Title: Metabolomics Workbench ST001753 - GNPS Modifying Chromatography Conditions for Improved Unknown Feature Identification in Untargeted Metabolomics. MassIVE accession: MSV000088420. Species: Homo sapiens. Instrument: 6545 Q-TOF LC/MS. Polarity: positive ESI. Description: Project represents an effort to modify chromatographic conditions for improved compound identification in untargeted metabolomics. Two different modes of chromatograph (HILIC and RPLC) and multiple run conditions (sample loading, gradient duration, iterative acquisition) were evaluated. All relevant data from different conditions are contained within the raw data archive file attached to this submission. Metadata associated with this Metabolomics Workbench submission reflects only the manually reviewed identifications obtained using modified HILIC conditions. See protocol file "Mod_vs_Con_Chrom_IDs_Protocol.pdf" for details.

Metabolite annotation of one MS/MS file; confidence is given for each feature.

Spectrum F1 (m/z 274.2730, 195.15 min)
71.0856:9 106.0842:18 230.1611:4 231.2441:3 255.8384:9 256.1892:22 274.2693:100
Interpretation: No confident match or formula.

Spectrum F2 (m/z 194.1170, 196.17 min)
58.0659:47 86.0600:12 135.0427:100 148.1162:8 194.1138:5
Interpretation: C11H16NO2+; most likely C11H15NO2 as [M+H]+. No structure assigned. (p = 0.94).
Possible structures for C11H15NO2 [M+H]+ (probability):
  1,3-Benzodioxolylbutanamine, CCC(N)Cc1ccc2c(c1)OCO2: 0.15
  3-[[ethyl(methyl)amino]methyl]benzoic acid, CCN(C)Cc1cccc(C(=O)O)c1: 0.03
  not listed: 0.82
Peaks:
  135.0427 = C8H7O2+ (C3H9N lost)
  86.0600 = C4H8NO+ (C7H8O lost)
  58.0659 = C3H8N+ (C8H8O2 lost)

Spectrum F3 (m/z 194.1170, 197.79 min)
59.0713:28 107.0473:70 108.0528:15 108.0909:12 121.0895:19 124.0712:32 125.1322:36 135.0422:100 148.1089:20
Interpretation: Not annotated.

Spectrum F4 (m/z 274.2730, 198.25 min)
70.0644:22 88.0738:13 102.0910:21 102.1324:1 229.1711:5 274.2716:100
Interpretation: C16H36NO2+; most likely C16H35NO2 as [M+H]+. No structure assigned. (p = 0.93).
Possible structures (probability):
  Lauryldiethanolamine, CCCCCCCCCCCCN(CCO)CCO as [M+H]+: 0.49
  Palmitic acid, CCCCCCCCCCCCCCCC(=O)O as [M+NH4]+: 0.21
  not listed: 0.30
Peaks:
  274.2716 = C16H36NO2+ precursor
  102.0910 = C5H12NO+ (C11H24O lost)
  70.0644 = C4H8N+

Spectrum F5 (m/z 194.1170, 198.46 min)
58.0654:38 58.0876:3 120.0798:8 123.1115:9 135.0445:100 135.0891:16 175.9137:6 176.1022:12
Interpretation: C11H16NO2+; most likely C11H15NO2 as [M+H]+. No structure assigned. (p = 0.95).
Possible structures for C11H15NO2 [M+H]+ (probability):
  1,3-Benzodioxolylbutanamine, CCC(N)Cc1ccc2c(c1)OCO2: 0.04
  3-[[ethyl(methyl)amino]methyl]benzoic acid, CCN(C)Cc1cccc(C(=O)O)c1: 0.04
  CNC(C)Cc1cccc(C(=O)O)c1 (in silico): 0.03
  not listed: 0.89
Peaks:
  135.0445 = C8H7O2+ (C3H9N lost)
  120.0798 = C8H10N+ (C3H6O2 lost)
  58.0654 = C3H8N+ (C8H8O2 lost)

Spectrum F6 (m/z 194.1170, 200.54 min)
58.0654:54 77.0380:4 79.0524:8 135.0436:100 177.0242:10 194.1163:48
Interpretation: C11H16NO2+; most likely C11H15NO2 as [M+H]+. No structure assigned. (p = 0.96).
Possible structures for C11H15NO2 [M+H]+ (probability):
  CNC(C)Cc1cccc(C(=O)O)c1 (in silico): 0.10
  1,3-Benzodioxolylbutanamine, CCC(N)Cc1ccc2c(c1)OCO2: 0.09
  3,4-Methylenedioxy-N-methylamphetamine (MDMA), CNC(C)Cc1ccc2c(c1)OCO2: 0.04
  not listed: 0.77
Peaks:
  194.1163 = C11H16NO2+ precursor
  135.0436 = C8H7O2+ (C3H9N lost)
  77.0380 = C6H5+ (C5H11NO2 lost)
  58.0654 = C3H8N+ (C8H8O2 lost)

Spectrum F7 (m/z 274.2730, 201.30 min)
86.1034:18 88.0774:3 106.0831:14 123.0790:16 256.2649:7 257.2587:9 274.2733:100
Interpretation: Unknown.

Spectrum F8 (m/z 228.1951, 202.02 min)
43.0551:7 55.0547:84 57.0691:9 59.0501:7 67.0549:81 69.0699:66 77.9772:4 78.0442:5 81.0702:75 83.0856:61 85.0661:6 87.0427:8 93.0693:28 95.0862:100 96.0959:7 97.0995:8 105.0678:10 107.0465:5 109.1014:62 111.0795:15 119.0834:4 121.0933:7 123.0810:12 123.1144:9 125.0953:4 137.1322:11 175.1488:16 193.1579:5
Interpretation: Ion formula C13H26NO2+; adduct and structure open. (p = 1.00).
Peaks:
  193.1579 = C13H21O+ (H2O + NH3 lost)
  175.1488 = C13H19+ (2 H2O + NH3 lost)
  137.1322 = C10H17+ (C3H9NO2 lost)
  123.0810 = C8H11O+ (C5H15NO lost)
  111.0795 = C7H11O+ (C6H15NO lost)
  109.1014 = C8H13+ (C5H13NO2 lost)
  95.0862 = C7H11+ (C6H15NO2 lost)
  93.0693 = C7H9+ (C6H17NO2 lost)
  83.0856 = C6H11+ (C7H15NO2 lost)
  81.0702 = C6H9+ (C7H17NO2 lost)
  69.0699 = C5H9+ (C8H17NO2 lost)
  67.0549 = C5H7+ (C8H19NO2 lost)
  59.0501 = C3H7O+ (C10H19NO lost)
  57.0691 = C4H9+ (C9H17NO2 lost)
  55.0547 = C4H7+ (C9H19NO2 lost)
  43.0551 = C3H7+ (C10H19NO2 lost)

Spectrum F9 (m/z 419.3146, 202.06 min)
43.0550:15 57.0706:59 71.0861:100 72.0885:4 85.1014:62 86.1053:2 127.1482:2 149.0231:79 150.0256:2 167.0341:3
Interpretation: [M+H]+ of Bis(3,5,5-trimethylhexyl) phthalate (C26H42O4); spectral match. CC(CCOC(=O)c1ccccc1C(=O)OCCC(C)CC(C)(C)C)CC(C)(C)C A positional isomer or stereoisomer could give the same spectrum.
Peaks:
  167.0341 = C8H7O4+
  149.0231 = C8H5O3+
  127.1482 = C9H19+
  85.1014 = C6H13+
  71.0861 = C5H11+
  57.0706 = C4H9+
  43.0550 = C3H7+

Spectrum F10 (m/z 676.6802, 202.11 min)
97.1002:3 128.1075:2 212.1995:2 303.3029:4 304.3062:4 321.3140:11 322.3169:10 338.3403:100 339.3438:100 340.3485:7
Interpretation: Unassigned.

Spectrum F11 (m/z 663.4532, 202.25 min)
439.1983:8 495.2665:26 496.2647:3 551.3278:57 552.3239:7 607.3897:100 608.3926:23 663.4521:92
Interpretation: Tris(2,4-di-tert-butylphenyl)phosphate, C42H63O4P, [M+H]+, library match (level 2). SMILES CC(C)(C)c1ccc(OP(=O)(Oc2ccc(C(C)(C)C)cc2C(C)(C)C)Oc2ccc(C(C)(C)C)cc2C(C)(C)C)c(C(C)(C)C)c1. Class: Organic acids and derivatives / Organic phosphoric acids and derivatives.
Peaks:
  663.4521 = C42H64O4P+ precursor
  607.3897 = C38H56O4P+ (C4H8 lost)
  551.3278 = C34H48O4P+ (C8H16 lost)
  495.2665 = C30H40O4P+ (C12H24 lost)

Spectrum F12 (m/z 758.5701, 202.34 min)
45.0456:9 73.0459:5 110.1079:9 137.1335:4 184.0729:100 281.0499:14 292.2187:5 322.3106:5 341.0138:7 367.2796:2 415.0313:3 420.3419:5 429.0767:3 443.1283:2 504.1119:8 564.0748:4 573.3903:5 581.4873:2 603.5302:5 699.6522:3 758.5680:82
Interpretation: phosphatidylcholine; PC 34:2; C42H80NO8P; [M+H]+.
Peaks:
  758.5680 = C42H81NO8P+ precursor
  603.5302 = C39H71O4+ (C3H10NO4P lost)
  573.3903 = C31H58O7P+ (C11H23NO lost)
  322.3106 = C21H40NO+
  184.0729 = C5H15NO4P+

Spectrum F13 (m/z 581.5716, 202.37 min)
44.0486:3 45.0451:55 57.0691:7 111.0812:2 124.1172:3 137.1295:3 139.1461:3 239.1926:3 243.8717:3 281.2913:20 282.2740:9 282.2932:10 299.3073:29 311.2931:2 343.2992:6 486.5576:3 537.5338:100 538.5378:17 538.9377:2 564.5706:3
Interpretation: Unassigned.

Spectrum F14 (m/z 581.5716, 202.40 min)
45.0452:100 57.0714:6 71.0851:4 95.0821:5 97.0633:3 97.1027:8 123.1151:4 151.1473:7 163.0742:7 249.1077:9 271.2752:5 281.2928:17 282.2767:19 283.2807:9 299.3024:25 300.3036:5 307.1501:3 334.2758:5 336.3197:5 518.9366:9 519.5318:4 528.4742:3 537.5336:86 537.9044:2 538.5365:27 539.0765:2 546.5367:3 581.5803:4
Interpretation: Unassigned.

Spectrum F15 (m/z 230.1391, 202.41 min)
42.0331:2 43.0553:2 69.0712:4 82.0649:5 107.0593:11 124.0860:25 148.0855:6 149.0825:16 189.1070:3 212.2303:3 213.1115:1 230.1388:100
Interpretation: Ion formula C12H16N5+; adduct and structure open. Class: Diazines. (p = 1.00).
Peaks:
  230.1388 = C12H16N5+ precursor
  149.0825 = C7H9N4+ (C5H7N lost)
  124.0860 = C6H10N3+ (C6H6N2 lost)
  107.0593 = C6H7N2+ (C6H9N3 lost)
  82.0649 = C5H8N+ (C7H8N4 lost)
  43.0553 = C3H7+ (C9H9N5 lost)
  42.0331 = C2H4N+ (C10H12N4 lost)

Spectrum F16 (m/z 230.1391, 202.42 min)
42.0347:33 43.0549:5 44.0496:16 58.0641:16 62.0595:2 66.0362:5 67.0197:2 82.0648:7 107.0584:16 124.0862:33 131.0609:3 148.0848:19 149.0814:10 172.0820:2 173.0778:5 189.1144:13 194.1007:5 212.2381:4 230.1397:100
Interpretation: Ion formula C12H16N5+; adduct and structure open. Class: Diazines. (p = 0.94).
Peaks:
  230.1397 = C12H16N5+ precursor
  189.1144 = C10H13N4+ (C2H3N lost)
  149.0814 = C7H9N4+ (C5H7N lost)
  131.0609 = C8H7N2+ (C4H9N3 lost)
  124.0862 = C6H10N3+ (C6H6N2 lost)
  82.0648 = C5H8N+ (C7H8N4 lost)
  58.0641 = C3H8N+ (C9H8N4 lost)
  44.0496 = C2H6N+ (C10H10N4 lost)
  43.0549 = C3H7+ (C9H9N5 lost)
  42.0347 = C2H4N+ (C10H12N4 lost)

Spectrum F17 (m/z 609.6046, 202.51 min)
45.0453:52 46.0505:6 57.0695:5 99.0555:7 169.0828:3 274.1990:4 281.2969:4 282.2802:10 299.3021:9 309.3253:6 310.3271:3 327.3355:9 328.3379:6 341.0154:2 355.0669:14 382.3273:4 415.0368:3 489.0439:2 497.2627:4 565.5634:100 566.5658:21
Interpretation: No confident match or formula.

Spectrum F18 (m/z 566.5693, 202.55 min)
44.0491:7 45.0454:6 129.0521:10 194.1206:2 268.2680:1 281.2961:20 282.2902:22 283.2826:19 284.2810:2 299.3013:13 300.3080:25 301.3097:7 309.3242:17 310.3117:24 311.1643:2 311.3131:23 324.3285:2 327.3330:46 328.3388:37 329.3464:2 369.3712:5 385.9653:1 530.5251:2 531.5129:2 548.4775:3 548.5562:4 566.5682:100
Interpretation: Not annotated.

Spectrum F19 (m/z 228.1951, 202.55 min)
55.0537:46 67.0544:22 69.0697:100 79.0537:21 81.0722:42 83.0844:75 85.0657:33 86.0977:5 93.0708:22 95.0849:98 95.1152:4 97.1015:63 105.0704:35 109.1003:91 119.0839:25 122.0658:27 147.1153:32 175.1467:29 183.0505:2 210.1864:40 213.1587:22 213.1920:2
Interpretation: Ion formula C13H26NO2+; adduct and structure open. (p = 1.00).
Peaks:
  175.1467 = C13H19+ (2 H2O + NH3 lost)
  109.1003 = C8H13+ (C5H13NO2 lost)
  105.0704 = C8H9+ (C5H17NO2 lost)
  97.1015 = C7H13+ (C6H13NO2 lost)
  95.0849 = C7H11+ (C6H15NO2 lost)
  93.0708 = C7H9+ (C6H17NO2 lost)
  85.0657 = C5H9O+ (C8H17NO lost)
  83.0844 = C6H11+ (C7H15NO2 lost)
  79.0537 = C6H7+ (C7H19NO2 lost)
  69.0697 = C5H9+ (C8H17NO2 lost)
  67.0544 = C5H7+ (C8H19NO2 lost)
  55.0537 = C4H7+ (C9H19NO2 lost)

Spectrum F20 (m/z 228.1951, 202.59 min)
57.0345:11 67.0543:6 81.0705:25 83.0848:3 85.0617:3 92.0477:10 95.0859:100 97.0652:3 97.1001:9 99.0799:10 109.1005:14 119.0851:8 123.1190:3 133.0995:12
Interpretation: Ion formula C13H26NO2+; adduct and structure open. (p = 1.00).
Peaks:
  119.0851 = C9H11+ (C4H15NO2 lost)
  109.1005 = C8H13+ (C5H13NO2 lost)
  99.0799 = C6H11O+ (C7H15NO lost)
  97.1001 = C7H13+ (C6H13NO2 lost)
  95.0859 = C7H11+ (C6H15NO2 lost)
  81.0705 = C6H9+ (C7H17NO2 lost)
  67.0543 = C5H7+ (C8H19NO2 lost)
  57.0345 = C3H5O+ (C10H21NO lost)

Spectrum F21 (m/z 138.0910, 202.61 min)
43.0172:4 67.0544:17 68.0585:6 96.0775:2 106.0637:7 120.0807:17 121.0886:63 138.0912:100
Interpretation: C8H12NO+; most likely C8H11NO as [M+H]+. No structure assigned. (p = 0.71).
Possible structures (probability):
  2,4,6-Trimethylpyridine 1-oxide, Cc1cc(C)[n+]([O-])c(C)c1 as [M+H]+: 0.25
  1-hydroxy-2,4,5-trimethylpyridin-1-ium, Cc1cc(C)[n+](O)cc1C as [M]+: 0.13
  1-hydroxy-2,3,6-trimethylpyridin-1-ium, Cc1ccc(C)[n+](O)c1C as [M]+: 0.09
  1-hydroxy-2,3,4-trimethylpyridin-1-ium, Cc1cc[n+](O)c(C)c1C as [M]+: 0.07
  2,3,5-trimethyl-1-oxidopyridin-1-ium, Cc1cc(C)c(C)[n+]([O-])c1 as [M+H]+: 0.04
  not listed: 0.42
Peaks:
  138.0912 = C8H12NO+ precursor
  121.0886 = C8H11N+•
  120.0807 = C8H10N+ (H2O lost)
  67.0544 = C5H7+ (C3H5NO lost)
  43.0172 = C2H3O+ (C6H9N lost)

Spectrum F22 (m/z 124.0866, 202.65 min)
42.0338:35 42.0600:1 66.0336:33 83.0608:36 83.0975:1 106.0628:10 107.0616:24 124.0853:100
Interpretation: Ion formula C6H10N3+; adduct and structure open. (p = 1.00).
Peaks:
  124.0853 = C6H10N3+ precursor
  83.0608 = C4H7N2+ (C2H3N lost)
  66.0336 = C4H4N+ (C2H6N2 lost)
  42.0338 = C2H4N+ (C4H6N2 lost)
